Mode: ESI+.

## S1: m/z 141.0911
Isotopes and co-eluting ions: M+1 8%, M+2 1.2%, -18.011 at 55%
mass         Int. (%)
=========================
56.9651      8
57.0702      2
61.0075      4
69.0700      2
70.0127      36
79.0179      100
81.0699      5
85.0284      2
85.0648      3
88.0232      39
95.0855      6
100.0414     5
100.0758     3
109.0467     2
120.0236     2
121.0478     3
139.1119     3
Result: Ion C8H13O2+, likely [M+H]+ of C8H12O2; structure open. It comes off at 7.1 min. Collision energy 40.
Chance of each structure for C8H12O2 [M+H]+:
- 2E,5-Hexadienyl acetate, C=CCC=CCOC(C)=O, p=0.13
- something else, p=0.87

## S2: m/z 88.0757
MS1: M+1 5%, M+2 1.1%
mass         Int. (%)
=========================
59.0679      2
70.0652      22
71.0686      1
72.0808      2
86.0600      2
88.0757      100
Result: Composition C4H10NO+; not identified further. It comes off at 7.2 min. Collision energy 40.

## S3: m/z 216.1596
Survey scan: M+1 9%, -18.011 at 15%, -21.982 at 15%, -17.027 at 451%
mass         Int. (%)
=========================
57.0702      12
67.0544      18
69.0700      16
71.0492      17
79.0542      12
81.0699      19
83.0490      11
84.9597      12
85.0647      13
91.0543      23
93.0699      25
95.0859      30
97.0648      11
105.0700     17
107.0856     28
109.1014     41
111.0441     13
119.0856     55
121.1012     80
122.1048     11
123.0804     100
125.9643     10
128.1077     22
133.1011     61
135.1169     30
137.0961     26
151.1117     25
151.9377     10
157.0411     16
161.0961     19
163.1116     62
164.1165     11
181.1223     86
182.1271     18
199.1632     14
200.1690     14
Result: Composition C11H22NO3+; not identified further. It comes off at 7.2 min. Collision energy 40.

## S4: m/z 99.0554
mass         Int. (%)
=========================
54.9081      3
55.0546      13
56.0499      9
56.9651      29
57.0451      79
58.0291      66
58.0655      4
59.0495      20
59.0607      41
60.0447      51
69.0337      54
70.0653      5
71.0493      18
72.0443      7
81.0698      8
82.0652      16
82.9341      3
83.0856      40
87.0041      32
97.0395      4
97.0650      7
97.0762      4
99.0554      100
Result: Composition C4H7N2O+; not identified further. It comes off at 7.3 min. Collision energy 40.

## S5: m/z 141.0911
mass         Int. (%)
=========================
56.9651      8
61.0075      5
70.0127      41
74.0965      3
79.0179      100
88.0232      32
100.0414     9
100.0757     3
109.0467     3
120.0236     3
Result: Ion C8H13O2+, likely [M+H]+ of C8H12O2; structure open. It comes off at 7.3 min. Collision energy 40.
Chance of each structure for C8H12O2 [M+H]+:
- 2E,5-Hexadienyl acetate, C=CCC=CCOC(C)=O, p=0.13
- something else, p=0.87

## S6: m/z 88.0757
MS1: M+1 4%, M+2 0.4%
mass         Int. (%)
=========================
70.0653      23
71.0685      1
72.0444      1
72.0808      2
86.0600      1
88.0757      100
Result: Ion C4H10NO+, likely [M+H]+ of C4H9NO; structure open. It comes off at 7.4 min. Collision energy 40.
Chance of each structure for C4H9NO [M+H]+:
- Morpholine, C1COCCN1, p=0.15
- Dimethylacetamide, CC(=O)N(C)C, p=0.04
- something else, p=0.81

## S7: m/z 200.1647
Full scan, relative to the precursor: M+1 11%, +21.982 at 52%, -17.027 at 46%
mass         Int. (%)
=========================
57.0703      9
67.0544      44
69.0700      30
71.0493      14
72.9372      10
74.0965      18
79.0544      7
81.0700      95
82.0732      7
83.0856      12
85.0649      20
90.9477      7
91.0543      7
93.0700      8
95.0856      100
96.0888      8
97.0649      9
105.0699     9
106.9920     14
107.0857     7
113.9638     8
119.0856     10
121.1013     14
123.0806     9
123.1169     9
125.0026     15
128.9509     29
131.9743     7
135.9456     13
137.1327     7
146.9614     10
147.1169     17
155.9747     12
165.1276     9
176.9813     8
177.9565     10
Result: Composition C11H22NO2+; not identified further. It comes off at 7.4 min. Collision energy 40.

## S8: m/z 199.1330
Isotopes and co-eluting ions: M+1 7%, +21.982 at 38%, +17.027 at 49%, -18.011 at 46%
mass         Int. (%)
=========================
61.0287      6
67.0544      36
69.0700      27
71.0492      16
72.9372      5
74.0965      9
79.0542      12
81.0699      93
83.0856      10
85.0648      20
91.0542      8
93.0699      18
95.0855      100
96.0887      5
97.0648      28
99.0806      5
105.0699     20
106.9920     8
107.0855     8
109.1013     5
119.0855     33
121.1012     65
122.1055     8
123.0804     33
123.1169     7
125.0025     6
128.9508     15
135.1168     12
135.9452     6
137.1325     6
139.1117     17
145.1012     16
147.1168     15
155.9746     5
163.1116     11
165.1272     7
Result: Composition C11H19O3+; not identified further. It comes off at 7.5 min. Collision energy 40.

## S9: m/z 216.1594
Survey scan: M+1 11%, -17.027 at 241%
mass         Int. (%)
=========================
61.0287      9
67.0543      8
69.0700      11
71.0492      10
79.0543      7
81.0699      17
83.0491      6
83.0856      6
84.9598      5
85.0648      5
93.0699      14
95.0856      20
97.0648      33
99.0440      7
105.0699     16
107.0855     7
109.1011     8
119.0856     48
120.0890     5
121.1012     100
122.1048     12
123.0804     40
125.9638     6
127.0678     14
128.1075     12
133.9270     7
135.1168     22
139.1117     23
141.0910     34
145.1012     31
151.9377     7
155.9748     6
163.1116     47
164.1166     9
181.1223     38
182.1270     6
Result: Ion C11H22NO3+, likely [M+NH4]+ of C11H18O3; structure open. It comes off at 7.5 min. Collision energy 40.

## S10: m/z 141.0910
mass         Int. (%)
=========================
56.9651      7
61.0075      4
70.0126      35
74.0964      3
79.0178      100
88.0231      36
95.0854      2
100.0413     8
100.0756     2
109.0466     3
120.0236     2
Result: Ion C8H13O2+, likely [M+H]+ of C8H12O2; structure open. It comes off at 7.5 min. Collision energy 40.
Chance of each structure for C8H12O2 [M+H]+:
- 2E,5-Hexadienyl acetate, C=CCC=CCOC(C)=O, p=0.13
- something else, p=0.87

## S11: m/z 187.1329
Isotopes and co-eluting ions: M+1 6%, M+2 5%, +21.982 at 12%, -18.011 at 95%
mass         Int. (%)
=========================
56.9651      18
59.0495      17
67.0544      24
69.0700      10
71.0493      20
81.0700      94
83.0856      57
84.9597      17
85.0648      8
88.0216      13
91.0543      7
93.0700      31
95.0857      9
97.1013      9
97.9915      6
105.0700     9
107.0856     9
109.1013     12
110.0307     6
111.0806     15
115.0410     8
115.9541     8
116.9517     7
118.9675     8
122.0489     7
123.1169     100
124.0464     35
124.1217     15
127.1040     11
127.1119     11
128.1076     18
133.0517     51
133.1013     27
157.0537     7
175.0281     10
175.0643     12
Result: Ion C10H19O3+, likely [M+H]+ of C10H18O3; structure open. It comes off at 7.6 min. Collision energy 40.

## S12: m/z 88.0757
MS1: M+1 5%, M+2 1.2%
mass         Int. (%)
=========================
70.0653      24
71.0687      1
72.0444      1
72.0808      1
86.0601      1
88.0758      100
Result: Composition C4H10NO+; not identified further. It comes off at 7.6 min. Collision energy 40.

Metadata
Organism: Caenorhabditis elegans
This injection: treatment: heat shock; extract: Unfractionated; method: positive mode
Project: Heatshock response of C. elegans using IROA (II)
